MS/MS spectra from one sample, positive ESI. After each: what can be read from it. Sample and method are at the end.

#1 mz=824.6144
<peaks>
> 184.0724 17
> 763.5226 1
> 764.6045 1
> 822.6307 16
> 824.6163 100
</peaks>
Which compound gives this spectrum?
Best ion formula, uncertain: C47H87NO8P+. Elutes at 441 s.
Peaks: 184.0724 C5H15NO4P+; 824.6163 precursor

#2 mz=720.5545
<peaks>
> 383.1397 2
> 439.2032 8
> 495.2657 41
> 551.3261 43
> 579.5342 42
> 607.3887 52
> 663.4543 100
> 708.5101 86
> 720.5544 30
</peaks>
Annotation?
Level 3: PE 34:0 | C39H78NO8P | [M+H]+. Only the total of carbons and double bonds is known. Elutes at 461 s.
Peaks: 579.5342 C37H71O4+; 720.5544 precursor

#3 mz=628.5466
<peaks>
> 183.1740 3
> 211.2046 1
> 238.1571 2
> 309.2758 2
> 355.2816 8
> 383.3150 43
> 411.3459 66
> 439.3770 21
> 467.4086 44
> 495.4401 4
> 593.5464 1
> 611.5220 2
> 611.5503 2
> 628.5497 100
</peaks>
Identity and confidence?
Best ion formula, uncertain: C37H74NO6+. Elutes at 499 s.
Peaks: 183.1740 C12H23O+; 355.2816 C21H39O4+; 383.3150 C23H43O4+; 411.3459 C25H47O4+; 439.3770 C27H51O4+; 467.4086 C29H55O4+; 495.4401 C31H59O4+; 628.5497 precursor

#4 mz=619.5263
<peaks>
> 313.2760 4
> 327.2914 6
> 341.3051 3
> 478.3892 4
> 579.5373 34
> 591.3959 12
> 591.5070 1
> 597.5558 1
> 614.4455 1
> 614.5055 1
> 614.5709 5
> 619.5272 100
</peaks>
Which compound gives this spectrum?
Best ion formula, uncertain: C37H72NaO5+. Elutes at 508 s.
Peaks: 313.2760 C19H37O3+; 327.2914 C20H39O3+; 341.3051 C21H41O3+; 579.5373 C37H71O4+; 619.5272 precursor

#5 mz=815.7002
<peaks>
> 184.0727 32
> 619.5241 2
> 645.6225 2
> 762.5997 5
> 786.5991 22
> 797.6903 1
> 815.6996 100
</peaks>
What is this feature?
Level 3: SM 42:1;O2 | C47H95N2O6P | [M+H]+. Elutes at 509 s.
Peaks: 184.0727 C5H15NO4P+; 815.6996 precursor

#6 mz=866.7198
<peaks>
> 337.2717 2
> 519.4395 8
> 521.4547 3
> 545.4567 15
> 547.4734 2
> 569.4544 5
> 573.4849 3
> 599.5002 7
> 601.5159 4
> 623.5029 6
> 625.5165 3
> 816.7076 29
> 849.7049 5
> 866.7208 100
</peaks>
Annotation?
The ion is C55H96NO6+. Class: Glycerolipids. Elutes at 587 s.
Peaks: 337.2717 C21H37O3+; 519.4395 C33H59O4+; 521.4547 C33H61O4+; 545.4567 C35H61O4+; 547.4734 C35H63O4+; 569.4544 C37H61O4+; 573.4849 C37H65O4+; 599.5002 C39H67O4+; 601.5159 C39H69O4+; 623.5029 C41H67O4+; 625.5165 C41H69O4+; 816.7076 C51H94NO6+; 866.7208 precursor

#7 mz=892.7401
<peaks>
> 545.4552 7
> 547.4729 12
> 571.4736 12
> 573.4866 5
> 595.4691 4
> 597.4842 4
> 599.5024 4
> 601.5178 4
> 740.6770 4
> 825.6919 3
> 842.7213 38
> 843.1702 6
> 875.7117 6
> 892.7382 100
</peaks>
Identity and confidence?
The ion is C57H98NO6+. Elutes at 591 s.
Peaks: 545.4552 C35H61O4+; 547.4729 C35H63O4+; 571.4736 C37H63O4+; 573.4866 C37H65O4+; 595.4691 C39H63O4+; 597.4842 C39H65O4+; 599.5024 C39H67O4+; 601.5178 C39H69O4+; 740.6770 C45H90NO6+; 825.6919 C53H93O6+; 842.7213 C53H96NO6+; 875.7117 C57H95O6+; 892.7382 precursor

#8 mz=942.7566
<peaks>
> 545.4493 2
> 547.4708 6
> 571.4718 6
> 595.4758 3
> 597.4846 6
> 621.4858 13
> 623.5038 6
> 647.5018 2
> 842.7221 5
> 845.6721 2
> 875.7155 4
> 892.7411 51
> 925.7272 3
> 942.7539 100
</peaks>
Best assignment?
The ion is C61H100NO6+. Class: Glycerolipids. Elutes at 591 s.
Peaks: 547.4708 C35H63O4+; 571.4718 C37H63O4+; 597.4846 C39H65O4+; 621.4858 C41H65O4+; 623.5038 C41H67O4+; 647.5018 C43H67O4+; 875.7155 C57H95O6+; 892.7411 C57H98NO6+; 925.7272 C61H97O6+; 942.7539 precursor

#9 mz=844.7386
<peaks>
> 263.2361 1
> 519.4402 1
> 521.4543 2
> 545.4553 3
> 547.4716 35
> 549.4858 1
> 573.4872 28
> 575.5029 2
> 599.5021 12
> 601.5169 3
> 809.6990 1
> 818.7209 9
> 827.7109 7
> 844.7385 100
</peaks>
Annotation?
The ion is C53H98NO6+. Elutes at 598 s.
Peaks: 521.4543 C33H61O4+; 545.4553 C35H61O4+; 547.4716 C35H63O4+; 573.4872 C37H65O4+; 575.5029 C37H67O4+; 599.5021 C39H67O4+; 601.5169 C39H69O4+; 818.7209 C51H96NO6+; 827.7109 C53H95O6+; 844.7385 precursor

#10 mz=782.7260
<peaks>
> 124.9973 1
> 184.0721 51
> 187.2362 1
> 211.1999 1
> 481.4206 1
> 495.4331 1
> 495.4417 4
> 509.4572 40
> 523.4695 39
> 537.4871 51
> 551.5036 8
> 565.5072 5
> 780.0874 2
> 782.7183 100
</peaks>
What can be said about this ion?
Level 3: TG 45:0 | C48H92O6 | [M+NH4]+. Elutes at 613 s.
Peaks: 495.4417 C31H59O4+; 509.4572 C32H61O4+; 523.4695 C33H63O4+; 537.4871 C34H65O4+; 551.5036 C35H67O4+; 782.7183 precursor

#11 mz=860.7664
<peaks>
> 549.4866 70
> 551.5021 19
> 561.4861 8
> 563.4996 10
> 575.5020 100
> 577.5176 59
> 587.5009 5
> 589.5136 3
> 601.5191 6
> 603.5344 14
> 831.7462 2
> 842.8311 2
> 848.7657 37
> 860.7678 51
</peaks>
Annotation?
The ion is C54H102NO6+. Class: Glycerolipids. Elutes at 623 s.
Peaks: 549.4866 C35H65O4+; 551.5021 C35H67O4+; 561.4861 C36H65O4+; 563.4996 C36H67O4+; 575.5020 C37H67O4+; 577.5176 C37H69O4+; 587.5009 C38H67O4+; 601.5191 C39H69O4+; 603.5344 C39H71O4+; 860.7678 precursor

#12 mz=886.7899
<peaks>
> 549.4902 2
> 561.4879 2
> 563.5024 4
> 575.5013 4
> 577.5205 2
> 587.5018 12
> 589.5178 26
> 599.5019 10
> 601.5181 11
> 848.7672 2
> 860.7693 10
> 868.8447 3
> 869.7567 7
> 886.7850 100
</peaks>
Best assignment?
The ion is C56H104NO6+. Class: Glycerolipids. Elutes at 624 s.
Peaks: 549.4902 C35H65O4+; 561.4879 C36H65O4+; 563.5024 C36H67O4+; 575.5013 C37H67O4+; 577.5205 C37H69O4+; 587.5018 C38H67O4+; 589.5178 C38H69O4+; 599.5019 C39H67O4+; 601.5181 C39H69O4+; 848.7672 C53H102NO6+; 860.7693 C54H102NO6+; 869.7567 C56H101O6+; 886.7850 precursor

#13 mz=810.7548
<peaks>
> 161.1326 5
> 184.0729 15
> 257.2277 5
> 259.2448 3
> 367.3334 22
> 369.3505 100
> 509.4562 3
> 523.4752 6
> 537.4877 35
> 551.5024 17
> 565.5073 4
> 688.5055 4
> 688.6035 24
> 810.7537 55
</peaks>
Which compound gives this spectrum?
Lipid: TG 47:0 (C50H96O6, [M+NH4]+). Only the total of carbons and double bonds is known. Elutes at 628 s.
Peaks: 161.1326 C12H17+; 257.2277 C19H29+; 367.3334 C27H43+; 369.3505 C27H45+; 523.4752 C33H63O4+; 537.4877 C34H65O4+; 551.5024 C35H67O4+; 810.7537 precursor

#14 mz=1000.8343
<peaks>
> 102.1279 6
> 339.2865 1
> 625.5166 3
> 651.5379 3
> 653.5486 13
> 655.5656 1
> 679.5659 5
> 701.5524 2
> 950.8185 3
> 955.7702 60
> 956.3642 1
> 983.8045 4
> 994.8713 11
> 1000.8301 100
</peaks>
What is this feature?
triacylglycerol; TG 62:10; C65H106O6; [M+NH4]+. Elutes at 630 s.
Peaks: 102.1279 C6H16N+; 625.5166 C41H69O4+; 651.5379 C43H71O4+; 653.5486 C43H73O4+; 679.5659 C45H75O4+; 950.8185 C61H108NO6+; 955.7702 C63H103O6+; 983.8045 C65H107O6+; 1000.8301 precursor

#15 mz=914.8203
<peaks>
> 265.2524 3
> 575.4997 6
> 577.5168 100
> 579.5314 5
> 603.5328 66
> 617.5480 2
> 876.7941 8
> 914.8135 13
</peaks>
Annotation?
C58H108NO6+; most likely C58H104O6 as [M+NH4]+. No structure assigned. Elutes at 639 s.
Peaks: 575.4997 C37H67O4+; 577.5168 C37H69O4+; 579.5314 C37H71O4+; 603.5328 C39H71O4+; 876.7941 C55H106NO6+; 914.8135 precursor

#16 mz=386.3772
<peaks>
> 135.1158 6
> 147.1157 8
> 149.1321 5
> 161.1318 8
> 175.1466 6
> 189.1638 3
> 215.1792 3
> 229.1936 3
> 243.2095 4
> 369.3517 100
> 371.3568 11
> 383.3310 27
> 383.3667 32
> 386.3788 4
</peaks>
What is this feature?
The ion is C27H48N+. Elutes at 647 s.
Peaks: 135.1158 C10H15+; 147.1157 C11H15+; 149.1321 C11H17+; 161.1318 C12H17+; 175.1466 C13H19+; 243.2095 C18H27+; 369.3517 C27H45+; 386.3788 precursor

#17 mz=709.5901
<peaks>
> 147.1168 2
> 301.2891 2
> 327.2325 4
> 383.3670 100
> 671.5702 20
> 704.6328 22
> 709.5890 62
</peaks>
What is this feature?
C48H78NaO2+; most likely C48H78O2 as [M+Na]+. No structure assigned. This ion alone may not settle the call. Elutes at 647 s.

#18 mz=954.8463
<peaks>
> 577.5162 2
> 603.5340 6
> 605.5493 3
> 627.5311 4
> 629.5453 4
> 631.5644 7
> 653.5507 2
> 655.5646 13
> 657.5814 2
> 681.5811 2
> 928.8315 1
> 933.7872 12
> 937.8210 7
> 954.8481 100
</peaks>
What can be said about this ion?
[M+NH4]+ of TG 58:5, C61H108O6 (rule-based lipid annotation). Elutes at 648 s.
Peaks: 577.5162 C37H69O4+; 603.5340 C39H71O4+; 605.5493 C39H73O4+; 627.5311 C41H71O4+; 629.5453 C41H73O4+; 631.5644 C41H75O4+; 653.5507 C43H73O4+; 655.5646 C43H75O4+; 657.5814 C43H77O4+; 681.5811 C45H77O4+; 928.8315 C59H110NO6+; 937.8210 C61H109O6+; 954.8481 precursor

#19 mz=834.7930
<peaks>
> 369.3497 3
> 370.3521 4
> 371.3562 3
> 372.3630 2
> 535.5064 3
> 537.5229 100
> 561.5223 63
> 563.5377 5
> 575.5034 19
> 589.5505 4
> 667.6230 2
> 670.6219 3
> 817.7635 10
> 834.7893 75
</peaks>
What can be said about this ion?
C53H104NO5+; most likely C53H100O5 as [M+NH4]+. No structure assigned. Elutes at 651 s.
Peaks: 537.5229 C35H69O3+; 561.5223 C37H69O3+; 563.5377 C37H71O3+; 817.7635 C53H101O5+; 834.7893 precursor

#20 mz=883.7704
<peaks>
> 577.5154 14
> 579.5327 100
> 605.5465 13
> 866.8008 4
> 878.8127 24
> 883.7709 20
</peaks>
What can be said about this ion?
Best ion formula, uncertain: C55H104NaO6+. Elutes at 655 s.

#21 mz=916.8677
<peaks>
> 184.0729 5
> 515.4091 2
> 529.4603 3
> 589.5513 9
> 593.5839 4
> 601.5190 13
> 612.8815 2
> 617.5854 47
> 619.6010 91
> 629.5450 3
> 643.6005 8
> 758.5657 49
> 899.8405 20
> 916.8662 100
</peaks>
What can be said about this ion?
Best ion formula, uncertain: C59H114NO5+. Elutes at 681 s.
Peaks: 589.5513 C39H73O3+; 593.5839 C39H77O3+; 617.5854 C41H77O3+; 619.6010 C41H79O3+; 643.6005 C43H79O3+; 899.8405 C59H111O5+; 916.8662 precursor

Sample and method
Organism: Mus musculus
Material: plasma
Treatment: maternal control diet, no BPA
Time: 10 months
Project: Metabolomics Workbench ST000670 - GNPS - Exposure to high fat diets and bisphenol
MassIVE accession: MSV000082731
